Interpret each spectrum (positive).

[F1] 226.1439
strong (>30%): 110.0600 [C6H8NO+ (loss of C6H12O2)] 208.1332 [C12H18NO2+ (loss of H2O)]
medium (5-30%): 84.0445 [C4H6NO+ (loss of C8H14O2)] 98.0600 [C5H8NO+ (loss of C7H12O2)] 180.1382 [C11H18NO+ (loss of CH2O2)] 190.1225 [C12H16NO+ (loss of 2 H2O)]
weak (<5%): 82.0653
Result: Likely formula C12H19NO3 ([M+H]+, ion C12H20NO3+). Confidence 0.83. It comes off at 424 s.

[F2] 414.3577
strong (>30%): 60.0448 [C2H6NO+] 262.2531 280.2636 [C18H34NO+ (loss of C6H14O3)] 298.2742 [C18H36NO2+ (loss of C6H12O2)] 396.3473 [C24H46NO3+ (loss of H2O)]
medium (5-30%): 71.0858 [C5H11+] 81.0701 [C6H9+] 95.0856 [C7H11+] 116.1070 [C6H14NO+] 378.3373 [C24H44NO2+ (loss of 2 H2O)]
Result: Composition C24H48NO4+; not identified further. Confidence 0.99. It comes off at 428 s.

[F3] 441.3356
strong (>30%): 95.0855 [C7H11+] 97.0648 107.0855 [C8H11+] 121.1011 159.1167 [C12H15+] 161.1325 [C12H17+] 173.1324 [C13H17+] 365.2839 423.3233 441.3369 [precursor]
Result: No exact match. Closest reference: Asiatic Acid, CC1CCC2(C(=O)O)CCC3(C)C(=CCC4C5(C)CC(O)C(O)C(C)(CO)C5CCC43C)C2C1C ([M+H-H2O]+ 471.3469), shifted by -30.0106 (-CH2O). That gives C29H45O3+. The formula is firmer than the structure. It comes off at 410 s.

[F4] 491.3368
strong (>30%): 137.1324 [C10H17+] 147.1167 [C11H15+] 165.1273 [C11H17O+] 183.1380 [C11H19O2+] 207.1380 [C13H19O2+] 491.3313 [precursor]
medium (5-30%): 95.0855 [C7H11+] 107.0854 [C8H11+] 149.0598 [C9H9O2+] 215.1069 [C14H15O2+]
Result: Tentative composition C29H47O6+. Confidence 0.80. It comes off at 405 s.

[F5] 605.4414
strong (>30%): 67.0545 [C5H7+] 71.0858 [C5H11+] 81.0700 [C6H9+] 93.0698 [C7H9+] 95.0854 [C7H11+] 97.1013 [C7H13+] 99.0804 [C6H11O+] 105.0699 [C8H9+] 109.1012 [C8H13+] 131.0856 [C10H11+]
Result: Composition C36H61O7+; not identified further. Confidence 0.93. It comes off at 436 s.

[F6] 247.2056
strong (>30%): 229.1952 [C17H25+ (loss of H2O)] 247.2057 [precursor]
medium (5-30%): 95.0855 [C7H11+ (loss of C10H16O)] 107.0855 [C8H11+ (loss of C9H16O)] 121.1012 133.1012 [C10H13+ (loss of C7H14O)] 159.1169 [C12H15+ (loss of C5H12O)] 173.1325 [C13H17+ (loss of C4H10O)] 187.1482 [C14H19+ (loss of C3H8O)] 189.1638 [C14H21+ (loss of C3H6O)]
Result: Composition C17H27O+; not identified further. Confidence 1.00. It comes off at 429 s.
Ranked candidates for C17H26O [M+H]+: CC(=O)CC1(C)C2CC3(CC=C2C)C(C)CCC13, p=13%; CCC=CCC=CCC=CCC=CCCC(C)=O (in silico), p=3%; other, p=84%

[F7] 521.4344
strong (>30%): 521.4350 [precursor]
medium (5-30%): 67.0546 [C5H7+] 81.0701 [C6H9+] 95.0855 [C7H11+] 109.1012 [C8H13+] 184.0734 197.1325 [C15H17+] 211.1481 [C16H19+] 253.1950 [C19H25+] 267.2105 [C20H27+]
Result: The ion is best explained as C36H57O2+. It comes off at 382 s.

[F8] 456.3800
strong (>30%): 76.0759 [C3H10NO+] 129.1022 [C6H13N2O+] 147.1127 [C6H15N2O2+]
medium (5-30%): 58.0656 [C3H8N+] 86.0601 [C4H8NO+] 115.0366 200.1396 [C9H18N3O2+] 310.2740 [C19H36NO2+ (loss of C6H14N2O2)] 438.3695 [C25H48N3O3+ (loss of H2O)]
weak (<5%): 116.0399
Result: Formula only (level 4): C25H49N3O4, [M+H]+. It comes off at 423 s.

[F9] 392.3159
strong (>30%): 86.0965 [C5H12N+] 132.1019 [C6H14NO2+]
medium (5-30%): 81.0700 [C6H9+] 93.0700 [C7H9+] 95.0855 [C7H11+] 121.1011 243.2109 [C18H27+ (loss of C6H15NO3)] 261.2213 [C18H29O+ (loss of C6H13NO2)] 321.2396 346.3102 [C23H40NO+ (loss of CH2O2)]
Result: Likely formula C24H41NO3 ([M+H]+, ion C24H42NO3+). Class: Carboxylic acids and derivatives. Confidence 0.98. It comes off at 398 s.

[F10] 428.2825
strong (>30%): 56.0500 [C3H6N+] 74.0239 [C2H4NO2+] 75.0265 [C3H7S+] 166.0533 [C5H12NO3S+] 364.2845 [C22H38NO3+ (loss of CH4OS)]
medium (5-30%): 102.0550 [C4H8NO2+] 149.0267 [C5H9O3S+] 318.2791 [C21H36NO+ (loss of C2H6O3S)]
weak (<5%): 81.0700 [C6H9+] 95.0855 [C7H11+]
Result: Likely formula C23H41NO4S ([M+H]+, ion C23H42NO4S+). Class: Carboxylic acids and derivatives. Confidence 0.98. It comes off at 390 s.

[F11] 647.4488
strong (>30%): 335.2198 [C18H32NaO4+] 353.2312 [C20H33O5+] 647.4483 [precursor]
medium (5-30%): 57.0704 [C4H9+] 71.0858 [C5H11+] 89.0596 133.0859 195.0992 [C9H16NaO3+] 317.2081 [C18H30NaO3+] 351.2139 [C18H32NaO5+]
Result: Composition C36H64NaO8+; not identified further. Confidence 0.93. It comes off at 418 s.

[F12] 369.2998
strong (>30%): 55.0547 [C4H7+] 69.0702 [C5H9+] 71.0494 [C4H7O+] 81.0700 [C6H9+] 83.0856 [C6H11+] 95.0855 [C7H11+] 97.1012 [C7H13+] 109.1012 [C8H13+] 111.1168 [C8H15+] 133.1011 [C10H13+]
Result: Composition C22H41O4+; not identified further. Confidence 1.00. It comes off at 433 s.

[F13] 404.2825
strong (>30%): 56.0500 [C3H6N+] 74.0239 [C2H4NO2+] 166.0533 [C5H12NO3S+] 340.2847 [C20H38NO3+ (loss of CH4OS)]
medium (5-30%): 75.0265 [C3H7S+] 102.0550 [C4H8NO2+] 149.0267 [C5H9O3S+] 294.2792 [C19H36NO+ (loss of C2H6O3S)] 404.2789 [precursor]
Result: Likely formula C21H41NO4S ([M+H]+, ion C21H42NO4S+). Class: Carboxylic acids and derivatives. Confidence 1.00. It comes off at 406 s.
Ranked candidates for C21H41NO4S [M+H]+: 2-(hexadecanoylamino)-4-methylsulfinylbutanoic acid, CCCCCCCCCCCCCCCC(=O)NC(CCS(C)=O)C(=O)O (in silico), p=16%; other, p=84%

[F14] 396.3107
strong (>30%): 72.0811 [C4H10N+] 118.0862 [C5H12NO2+]
medium (5-30%): 71.0858 [C5H11+] 81.0701 [C6H9+] 86.0965 95.0855 [C7H11+] 99.0805 [C6H11O+] 147.1168 [C11H15+] 279.2318 [C18H31O2+ (loss of C5H11NO2)] 350.3053 [C22H40NO2+ (loss of CH2O2)]
Result: Level 3: related to FA 18:3 amide of norvaline, with +H2O (+18.0106 Da). That gives C23H42NO4+. Suggests water added: a hydrated form, or a less dehydrated ion of the same compound. The scaffold is a hypothesis. It comes off at 398 s.

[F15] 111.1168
strong (>30%): 55.0547 [C4H7+ (loss of C4H8)] 69.0702 [C5H9+ (loss of C3H6)]
weak (<5%): 67.0546 93.0699
Result: Composition C8H15+; not identified further. Confidence 1.00. It comes off at 394 s.

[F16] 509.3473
strong (>30%): 81.0700 [C6H9+] 95.0855 [C7H11+] 107.0855 [C8H11+] 137.1325 [C10H17+] 147.1168 [C11H15+] 165.1274 [C11H17O+] 183.1379 [C11H19O2+] 207.1378 [C13H19O2+] 221.1173 [C13H17O3+] 373.2374
Result: Tentative composition C29H49O7+. Confidence 0.86. It comes off at 414 s.

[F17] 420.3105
strong (>30%): 136.0757 [C8H10NO+] 165.0546 [C9H9O3+] 182.0812 [C9H12NO3+]
medium (5-30%): 119.0491 [C8H7O+] 123.0440 [C7H7O2+] 147.0440 [C9H7O2+]
weak (<5%): 57.0704 [C4H9+] 71.0858 [C5H11+] 95.0855 [C7H11+] 139.0365
Result: [M+H]+, C25H41NO4, CCCCCCCCCCCCCCCC(=O)NC(Cc1ccc(O)cc1)C(=O)O, Tyr-C16:0 [level 2] Branching and double-bond position are not determined by this spectrum. Belongs to Carboxylic acids and derivatives. It comes off at 444 s.

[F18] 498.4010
strong (>30%): 57.0704 [C4H9+] 71.0858 [C5H11+] 85.1013 [C6H13+] 89.0598 [C4H9O2+] 105.0698 [C8H9+] 133.0858 [C6H13O3+]
medium (5-30%): 67.0546 [C5H7+] 81.0701 [C6H9+] 177.1127 [C8H17O4+] 283.1762
Result: Likely formula C25H52O8 ([M+NH4]+, ion C25H56NO8+). Class: Organooxygen compounds. Confidence 0.92. It comes off at 403 s.
Ranked candidates for C25H52O8 [M+NH4]+: CCCCCCCCCCCOCCOCCOCCOCCOCCOCCOCCO, p=47%; other, p=53%

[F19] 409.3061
strong (>30%): 129.0658 [C5H9N2O2+] 130.0499 [C5H8NO3+] 147.0763 [C5H11N2O3+]
medium (5-30%): 67.0546 [C5H7+] 81.0700 [C6H9+] 83.0605 [C4H7N2+] 84.0445 [C4H6NO+] 95.0855 [C7H11+] 101.0709 [C4H9N2O+] 109.1012 [C8H13+]
Result: Likely formula C23H40N2O4 ([M+H]+, ion C23H41N2O4+). Class: Carboxylic acids and derivatives. Confidence 0.91. It comes off at 389 s.

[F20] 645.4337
strong (>30%): 195.0990 [C9H16NaO3+] 333.2036 [C18H30NaO4+] 335.2195 [C18H32NaO4+] 373.2337 645.4330 [precursor]
medium (5-30%): 317.2090 [C18H30NaO3+] 349.1972 351.2133 [C18H32NaO5+] 353.2302 [C18H34NaO5+] 445.2551 [C24H38NaO6+]
Result: Likely formula C36H62O8 ([M+Na]+, ion C36H62NaO8+). Confidence 0.91. It comes off at 440 s.
Ranked candidates for C36H62O8 [M+Na]+: CCCCCC1OC1CC1OC1CCCCCCCC(=O)OOC(=O)CCCCCCCC1OC1CC1OC1CCCCC (in silico), p=7%; CCCCCC(=CCC=CCCCCCCCC(=O)OC(CCCCCCC=CCC=C(CCCCC)OO)C(=O)O)OO, p=5%; CCCCCC(C=CC=CCCCCCCCC(=O)OOC(=O)CCCCCCCC=CC=CC(CCCCC)OO)OO (in silico), p=3%; other, p=85%

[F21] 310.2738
strong (>30%): 57.0703 [C4H9+] 69.0702 [C5H9+] 81.0700 [C6H9+] 83.0856 [C6H11+] 95.0855 [C7H11+] 97.1012 [C7H13+] 121.1012 135.1167 [C10H15+ (loss of C9H21NO2)] 265.2525 [C18H33O+ (loss of CH3NO)] 310.2743 [precursor]
Result: Composition C19H36NO2+; not identified further. Confidence 1.00. It comes off at 394 s.

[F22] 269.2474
strong (>30%): 57.0704 [C4H9+] 67.0546 [C5H7+] 69.0702 [C5H9+] 71.0858 [C5H11+ (loss of C12H22O2)] 81.0700 [C6H9+ (loss of C11H24O2)] 83.0856 [C6H11+ (loss of C11H22O2)] 95.0855 [C7H11+ (loss of C10H22O2)] 109.1012 [C8H13+ (loss of C9H20O2)] 141.1274 [C9H17O+ (loss of C8H16O)] 269.2487 [precursor]
Result: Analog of FA 16:1; mass difference +14.0157, +CH2. Formula C17H32O2, [M+H]+. Likely change: one more CH2 (methylated form or homolog). Treat the relationship as a lead only. It comes off at 438 s.

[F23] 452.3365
strong (>30%): 60.0449 [C2H6NO+] 91.0542 [C7H7+] 134.0600 [C8H8NO+] 150.0914 [C9H12NO+] 264.2686 [C18H34N+ (loss of C8H12O5)] 280.2635 [C18H34NO+ (loss of C8H12O4)] 282.2791 [C18H36NO+ (loss of C8H10O4)] 388.3224 406.3318 [C25H44NO3+ (loss of CH2O2)] 434.3271 [C26H44NO4+ (loss of H2O)]
Result: Likely formula C26H45NO5 ([M+H]+, ion C26H46NO5+). Confidence 0.99. It comes off at 416 s.
Ranked candidates for C26H45NO5 [M+H]+: CCCCCCCCCCCCCCC(O)C(O)C(CO)NC(=O)C(O)c1ccccc1 (in silico), p=23%; other, p=77%

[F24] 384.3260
strong (>30%): 105.0699 [C8H9+] 122.0964 [C8H12N+] 384.3265 [precursor]
medium (5-30%): 69.0702 [C5H9+] 81.0700 [C6H9+] 83.0856 [C6H11+] 95.0855 [C7H11+] 109.1012 [C8H13+] 148.0756 [C9H10NO+] 367.3199
Result: Likely formula C26H41NO ([M+H]+, ion C26H42NO+). Class: Fatty Acyls. Confidence 0.73. It comes off at 436 s.

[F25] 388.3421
strong (>30%): 60.0448 [C2H6NO+] 264.2685 282.2791 [C18H36NO+ (loss of C4H10O3)] 300.2897 [C18H38NO2+ (loss of C4H8O2)] 370.3316 [C22H44NO3+ (loss of H2O)]
medium (5-30%): 71.0494 [C4H7O+] 88.0758 [C4H10NO+] 265.2527 318.3000 [C18H40NO3+ (loss of C4H6O)] 352.3208 [C22H42NO2+ (loss of 2 H2O)]
Result: [M+H]+ of Cer 22:0;O3, C22H45NO4. Confidence 0.98. It comes off at 415 s.

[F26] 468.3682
strong (>30%): 170.1175 [C9H16NO2+] 468.3687 [precursor]
medium (5-30%): 81.0701 [C6H9+] 97.1012 [C7H13+] 107.0856 [C8H11+] 125.0963 [C8H13O+] 153.0911 [C9H13O2+] 188.1280 [C9H18NO3+] 296.2577 [C18H34NO2+ (loss of C9H16O3)] 450.3574 [C27H48NO4+ (loss of H2O)]
Result: Tentative composition C27H50NO5+. Confidence 0.77. It comes off at 434 s.

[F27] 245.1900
strong (>30%): 93.0699 [C7H9+ (loss of C10H16O)] 95.0855 [C7H11+ (loss of C10H14O)] 97.0648 [C6H9O+ (loss of C11H16)] 119.0855 [C9H11+ (loss of C8H14O)] 133.1012 [C10H13+ (loss of C7H12O)] 147.1168 [C11H15+ (loss of C6H10O)] 149.1325 [C11H17+ (loss of C6H8O)] 161.1324 [C12H17+ (loss of C5H8O)] 227.1795 [C17H23+ (loss of H2O)] 245.1900 [precursor]
Result: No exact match. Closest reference: FA 18:3 ([M+H-H2O]+ 261.2213), shifted by -16.0313 (-CH4). That gives C17H25O+. Treat the relationship as a lead only. It comes off at 439 s.

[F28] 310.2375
strong (>30%): 264.2321 [C17H30NO+ (loss of CH2O2)] 292.2271 [C18H30NO2+ (loss of H2O)] 310.2370 [precursor]
medium (5-30%): 67.0546 [C5H7+] 69.0702 [C5H9+] 71.0857 81.0700 [C6H9+] 83.0858 [C6H11+] 95.0855 [C7H11+] 152.1067
Result: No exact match. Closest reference: bempedoic acid, CC(C)(CCCCCC(O)CCCCCC(C)(C)C(=O)O)C(=O)O ([M+H-2H2O]+ 309.2424), shifted by +0.9952 (+N -CH). Ion formula C18H32NO3+. The link is tentative. It comes off at 418 s.

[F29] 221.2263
strong (>30%): 67.0546 [C5H7+ (loss of C11H22)] 81.0700 [C6H9+ (loss of C10H20)] 95.0855 [C7H11+ (loss of C9H18)] 109.1012 [C8H13+ (loss of C8H16)] 123.1168 [C9H15+ (loss of C7H14)] 221.2252 [precursor]
medium (5-30%): 93.0699 [C7H9+ (loss of C9H20)] 107.0855 [C8H11+ (loss of C8H18)] 137.1325 [C10H17+ (loss of C6H12)] 203.1794
Result: Composition C16H29+; not identified further. Confidence 1.00. It comes off at 394 s.

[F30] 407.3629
strong (>30%): 86.0965 [C5H12N+] 128.1070 [C7H14NO+] 145.1336 [C7H17N2O+]
medium (5-30%): 72.0447 [C3H6NO+] 319.2243 407.3589 [precursor]
weak (<5%): 81.0701 [C6H9+] 95.0856 348.3258 [C23H42NO+ (loss of C2H5NO)] 365.3525 [C23H45N2O+ (loss of C2H2O)]
Result: Likely formula C25H46N2O2 ([M+H]+, ion C25H47N2O2+). Class: Carboximidic acids and derivatives. Confidence 0.94. It comes off at 431 s.

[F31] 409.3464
strong (>30%): 81.0700 [C6H9+] 95.0855 [C7H11+] 109.1012 [C8H13+] 121.1011 123.1168 [C9H15+] 135.1167 [C10H15+] 161.1325 [C12H17+] 409.3458 [precursor]
medium (5-30%): 149.1325 [C11H17+] 189.1638 [C14H21+]
Result: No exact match. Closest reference: Protopanaxadiol, CC(C)=CCCC(C)(O)C1CCC2(C)C1C(O)CC1C3(C)CCC(O)C(C)(C)C3CCC12C ([M+H-2H2O]+ 425.3778), shifted by -16.0313 (-CH4). That gives C29H45O+. The formula is firmer than the structure. It comes off at 439 s.

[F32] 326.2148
strong (>30%): 308.2041 [C18H30NOS+ (loss of H2O)] 326.2147 [precursor]
medium (5-30%): 280.2093 [C17H30NS+ (loss of CH2O2)]
weak (<5%): 67.0544 69.0703 81.0699 [C6H9+] 95.0855 [C7H11+] 102.0550 [C4H8NO2+] 168.0842 [C9H14NS+ (loss of C9H18O2)] 210.1303 [C12H20NS+ (loss of C6H12O2)]
Result: Likely formula C18H31NO2S ([M+H]+, ion C18H32NO2S+). Class: Azoles. Confidence 0.96. It comes off at 439 s.

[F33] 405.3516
strong (>30%): 95.0855 [C7H11+] 109.1012 [C8H13+] 201.1637 [C15H21+] 405.3514 [precursor]
medium (5-30%): 81.0700 [C6H9+] 121.1012 133.1012 [C10H13+] 159.1169 [C12H15+] 187.1481 [C14H19+] 215.1795 [C16H23+ (loss of C14H22)]
Result: Composition C30H45+; not identified further. Confidence 0.98. It comes off at 429 s.

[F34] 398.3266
strong (>30%): 72.0810 [C4H10N+] 118.0862 [C5H12NO2+]
medium (5-30%): 95.0855 [C7H11+] 334.3103 [C22H40NO+ (loss of CH2O2 + H2O)] 380.3154 [C23H42NO3+ (loss of H2O)]
weak (<5%): 55.0547 [C4H7+] 81.0701 [C6H9+] 121.0648 352.3219 [C22H42NO2+ (loss of CH2O2)]
Result: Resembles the [M+H]+ spectrum of 3-hydroxyheptadecanoyl valine (CCCCCCCCCCCCCCC(O)CC(=O)NC(C(=O)O)C(C)C, m/z 386.3265); the precursor differs by +C. That gives C23H43NO4 ([M+H]+). It comes off at 385 s.

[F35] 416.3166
strong (>30%): 121.0648 [C8H9O+] 138.0913 [C8H12NO+] 416.3111 [precursor]
medium (5-30%): 71.0858 [C5H11+] 81.0700 [C6H9+] 95.0854 [C7H11+] 99.0804 [C6H11O+] 125.0961 [C8H13O+] 147.1169 [C11H15+] 293.2112 [C18H29O3+ (loss of C8H13N)]
Result: Likely formula C26H41NO3 ([M+H]+, ion C26H42NO3+). Class: Phenols. Confidence 0.77. It comes off at 401 s.

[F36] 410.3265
strong (>30%): 86.0965 [C5H12N+] 132.1020 [C6H14NO2+]
medium (5-30%): 71.0859 [C5H11+] 99.0805 [C6H11O+] 147.1169 [C11H15+] 279.2319 [C18H31O2+ (loss of C6H13NO2)] 364.3213 [C23H42NO2+ (loss of CH2O2)]
weak (<5%): 81.0701 [C6H9+] 95.0856 [C7H11+]
Result: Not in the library, but it fragments like FA 16:2 amide of leucine offset by +44.0262 = +C2H4O. Formula C24H43NO4, [M+H]+. The scaffold is a hypothesis. It comes off at 412 s.

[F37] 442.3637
strong (>30%): 76.0759 [C3H10NO+] 129.1022 [C6H13N2O+] 147.1128 [C6H15N2O2+]
medium (5-30%): 58.0656 [C3H8N+] 86.0601 [C4H8NO+] 200.1391 [C9H18N3O2+] 296.2583 [C18H34NO2+ (loss of C6H14N2O2)] 424.3539 [C24H46N3O3+ (loss of H2O)]
weak (<5%): 268.2631 [C17H34NO+ (loss of C7H14N2O3)]
Result: Likely formula C24H47N3O4 ([M+H]+, ion C24H48N3O4+). Class: Carboxylic acids and derivatives. Confidence 0.86. It comes off at 394 s.

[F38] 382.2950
strong (>30%): 74.0603 [C3H8NO+] 102.0550 [C4H8NO2+] 120.0655 [C4H10NO3+]
medium (5-30%): 56.0500 [C3H6N+] 67.0546 [C5H7+] 81.0700 [C6H9+] 95.0855 [C7H11+]
weak (<5%): 109.1012 [C8H13+] 145.1335 310.2375 [C18H32NO3+ (loss of C4H8O)]
Result: Composition C22H40NO4+; not identified further. Confidence 1.00. It comes off at 416 s.

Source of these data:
Source given for the study: environmental samples
Instrument: Q Exactive
This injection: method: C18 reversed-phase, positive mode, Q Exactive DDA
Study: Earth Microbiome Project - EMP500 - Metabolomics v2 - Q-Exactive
Keywords: Earth Microbiome Project, Sequencing, Soil, Sediment, Animal, Water
